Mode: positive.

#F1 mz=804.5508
86.099:2 146.983:10[C4H4O4P+] 184.073:100[C5H15NO4P+] 185.072:6 186.075:3 203.177:2 361.269:8 446.341:3 599.498:2 600.498:3 621.480:22 622.487:4 625.508:5 745.485:11 746.478:11 747.474:3 749.494:3 760.572:2 800.648:5 801.643:3 802.651:3 804.553:18[precursor]
Result: [M+H]+ of PC 38:7, C46H78NO8P. Elutes at 578 s.

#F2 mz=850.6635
86.099:2 146.983:2 184.073:100[C5H15NO4P+] 184.139:2 184.158:3 185.076:3 186.075:2 305.243:1 479.322:2 537.251:1 600.500:1 738.443:2 783.573:2 787.535:2 788.558:1 790.581:3 793.616:2 824.547:1 846.611:1 848.649:3 848.847:2 850.660:8[precursor]
Result: ether phosphatidylcholine; PC O-42:5; C50H92NO7P; [M+H]+. Only the total of carbons and double bonds is known. Elutes at 582 s.

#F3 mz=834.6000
123.083:7 147.013:6 184.072:100[C5H15NO4P+] 185.076:5 186.081:5 189.988:6 233.104:7 337.118:6[C17H22O5P+] 341.294:5 361.273:11[C23H37O3+] 362.280:11[C19H41NO3P+] 385.263:7 476.373:5[C29H50NO4+] 478.333:8 478.509:7 652.579:6 653.546:6 653.622:5[C45H81O2+] 664.472:5 775.498:6 776.587:8 834.592:22[precursor]
Result: Fragments are those of a phosphatidylcholine. Mass fits PC 40:6, C48H84NO8P, as [M+H]+. Only the total of carbons and double bonds is known. Elutes at 607 s.

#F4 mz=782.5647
125.003:1 146.983:13 184.073:100 184.128:1 185.078:3 361.270:1 387.286:1 389.304:1 577.519:4[C37H69O4+] 578.516:2 597.485:2 599.498:7[C37H68NaO4+] 600.505:4 721.472:2 723.494:9[C39H73NaO8P+] 724.495:5 725.489:1 780.559:2 782.565:14
Result: Tentative: PC 34:1 (C42H82NO8P, [M+Na]+). Sum composition; the individual chains are not resolved. Elutes at 608 s.

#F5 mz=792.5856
86.100:2 146.983:2 184.073:100[C5H15NO4P+] 184.155:1 185.076:13 260.063:2 267.278:2 309.313:2 589.552:2 603.540:2 604.530:2 605.544:20 606.550:15 609.521:2 610.513:2 733.507:5 734.511:2 735.519:6 788.577:2 789.596:2 790.559:2 792.579:7[precursor]
Result: Level 3: PC O-38:6 | C46H82NO7P | [M+H]+. Only the total of carbons and double bonds is known. Elutes at 609 s.

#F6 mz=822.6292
184.074:100[C5H15NO4P+] 184.103:9 186.076:4 571.469:3 636.534:3 641.590:3 695.488:5 754.548:7 759.535:4 760.522:4 761.442:3 762.539:3 762.956:3 807.544:3 818.546:3 818.594:8 819.512:4 819.652:6 820.621:13 822.628:9
Result: Lipid: PC O-40:5 (C48H88NO7P, [M+H]+). Elutes at 612 s.

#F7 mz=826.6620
97.031:4 162.958:5 164.014:4 184.074:100[C12H10NO+] 185.075:16 221.191:6 557.492:7[C37H65O3+] 623.542:7 766.537:4 822.636:6 824.636:4 826.661:14[precursor]
Result: ether phosphatidylcholine; PC O-40:3; C48H92NO7P; [M+H]+. Only the total of carbons and double bonds is known. Elutes at 627 s.

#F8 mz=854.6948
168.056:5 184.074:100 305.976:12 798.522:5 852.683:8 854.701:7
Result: Level 3: PC O-42:3 | C50H96NO7P | [M+H]+. Elutes at 630 s.

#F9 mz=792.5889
120.967:4 146.988:9 166.163:4 184.074:100[C12H10NO+] 184.153:3 185.076:15 240.101:5[C15H14NO2+] 339.285:5 478.328:4[C24H49NO6P+] 604.531:4[C38H70NO4+] 605.553:8 606.506:4 606.552:6 731.481:4 733.506:6 735.522:4 736.531:4 747.516:4 788.577:6 789.630:6 790.540:4 792.581:7[precursor]
Result: [M+H]+ of PC O-38:6, C46H82NO7P (rule-based lipid annotation). Only the total of carbons and double bonds is known. Elutes at 641 s.

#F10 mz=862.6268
184.079:5 252.263:5 264.268:92[C18H34N+] 265.272:11 283.274:6 387.295:7 447.299:5 491.379:4 502.491:17 520.255:4 520.506:100[C34H66NO2+] 521.513:27 522.515:10 540.521:5 665.532:5 682.553:5 683.559:5[C44H75O5+] 844.616:22[C46H86NO12+] 845.636:6 846.616:7 847.628:4 860.784:5
Result: [M+H]+ of C46H87NO13. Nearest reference: Hex2Cer 18:1;O2/16:0; the fit is partial. Elutes at 650 s.

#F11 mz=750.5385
95.093:9 133.107:12 184.073:100[C5H15NO4P+] 185.083:12[C12H11NO+•] 187.097:10[C9H15O4+] 203.181:13 269.224:11 280.267:14 361.274:65[C23H37O3+] 362.278:17 387.285:29 390.276:10 392.296:14 446.312:8 549.511:14 606.550:13 607.550:10 609.518:11 610.540:9 688.521:9 748.532:18 750.539:10[precursor]
Result: Composition C43H77NO7P+; not identified further. Elutes at 660 s.

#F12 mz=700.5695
166.065:4 184.074:65 185.081:3 252.267:14[C17H34N+] 253.272:5 264.268:100[C18H34N+] 265.272:19 266.281:6 282.277:19[C18H36NO+] 283.277:3 339.279:4 340.294:5 369.345:3 437.412:3 504.524:5 514.442:3 520.504:14 521.504:4 522.570:4 682.560:10[C40H76NO7+] 683.557:5 697.582:3
Result: hexosylceramide; HexCer 18:1;O2/16:0; C40H77NO8; [M+H]+. Elutes at 665 s.

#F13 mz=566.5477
93.075:6 132.107:8 174.087:5 249.111:7 252.268:10[C17H34N+] 253.271:4 264.266:100 265.269:40 282.276:24 282.302:12 283.279:15 284.290:12 286.197:4 293.141:6 310.309:8[C20H40NO+] 312.319:7 323.135:6 351.191:5 418.449:7 564.495:5
Result: ceramide; Cer 18:1;O2/18:0; C36H71NO3; [M+H]+. Double-bond positions are not determined. Elutes at 666 s.

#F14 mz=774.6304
121.000:6 125.001:5 161.133:5 164.011:5[C4H7NO4P+] 165.013:5 173.129:4 179.193:5 184.073:100[C5H15NO4P+] 185.077:19 254.261:5 387.303:6 429.274:6 442.234:4 443.256:5 603.526:5 631.532:9 729.479:4 731.483:13 733.506:6 760.579:5 772.546:6 772.675:5
Result: ether phosphatidylcholine; PC O-36:1; C44H88NO7P; [M+H]+. Only the total of carbons and double bonds is known. Elutes at 670 s.

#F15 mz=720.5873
91.058:9 104.119:8 109.103:7 123.124:8 164.993:8 184.073:100[C5H15NO4P+] 185.075:21 187.113:7 192.159:8[C9H22NO3+] 197.118:9[C11H17O3+] 203.187:10 241.193:16[C18H25+] 279.269:8 359.274:18[C27H35+] 361.271:32 404.325:8 497.276:8 577.513:8 578.512:9 583.503:14 608.421:7 720.579:8
Result: ether phosphatidylcholine; PC O-32:0; C40H82NO7P; [M+H]+. Elutes at 680 s.

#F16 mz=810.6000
125.001:3 146.983:12 151.110:2 184.074:100[C5H15NO4P+] 186.079:3 208.001:2 603.538:5 623.504:5 624.506:7 625.518:11 626.519:4 639.400:2 747.480:3 748.497:3 749.507:10 750.508:7 751.519:4 752.521:3 806.560:3 807.567:7 808.584:19 810.598:13[precursor]
Result: C46H85NO8P+; most likely C46H84NO8P as [M+H]+. No structure assigned. Likely class: Glycerophospholipids. Elutes at 688 s.

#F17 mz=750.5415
157.102:11 164.074:11 173.022:10 184.074:100[C12H10NO+] 330.280:11[C22H36NO+] 361.274:49[C23H37O3+] 362.272:18 387.283:16 390.277:27 569.453:15 584.538:11[C39H70NO2+] 605.554:20[C42H71NO+•] 607.553:12 609.525:12[C41H69O3+] 703.461:12 705.472:14 707.492:13 709.505:11[C40H72NO7P+•] 746.508:14 747.517:42 748.510:15 750.534:12[precursor]
Result: Tentative composition C43H77NO7P+. Likely class: Glycerophospholipids. Elutes at 741 s.

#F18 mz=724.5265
93.077:23 120.966:7 125.098:8 137.137:8 146.989:6 184.074:21[C5H15NO4P+] 203.181:7 204.188:7 221.187:6 261.259:6 270.227:6 279.259:11 330.314:6[C23H40N+] 361.272:100[C23H37O3+] 363.274:16 364.263:14[C25H34NO+] 441.240:7[C23H38O6P+] 542.546:6 583.510:12[C39H67O3+] 584.511:8 681.471:7 721.544:6
Result: Composition C41H75NO7P+; not identified further. Elutes at 747 s.

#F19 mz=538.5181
121.106:1 236.238:1 252.267:13[C17H34N+] 253.271:3 256.262:2 264.268:100[C18H34N+] 265.273:19 266.275:2 282.278:12[C18H36NO+] 283.283:2 520.500:1 521.515:1
Result: Level 3: Cer 18:1;O2/16:0 | C34H67NO3 | [M+H]+. Double-bond positions are not determined. Elutes at 754 s.

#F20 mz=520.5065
133.108:5 223.088:4 252.268:23[C17H34N+] 253.271:6 255.051:5 256.257:6 264.267:100[C18H34N+] 265.269:18 275.117:5 282.275:15 295.147:4 503.326:4 518.458:5
Result: Head-group and chain ions give ceramide: Cer 18:1;O2/16:0, C34H67NO3, [M+H-H2O]+. Double-bond positions are not determined. Elutes at 754 s.

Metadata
Source: Homo sapiens
MS platform: maXis
Preparation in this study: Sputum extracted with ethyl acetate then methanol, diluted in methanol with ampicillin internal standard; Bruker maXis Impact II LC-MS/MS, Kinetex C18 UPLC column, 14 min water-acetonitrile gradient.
Material: sputum
Extract: ethyl acetate and methanol
Clinical group: cystic fibrosis
Method: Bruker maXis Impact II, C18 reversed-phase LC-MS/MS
Dataset: Longitudinal CF Sputum Samples
Keywords: Cystic Fibrosis
MassIVE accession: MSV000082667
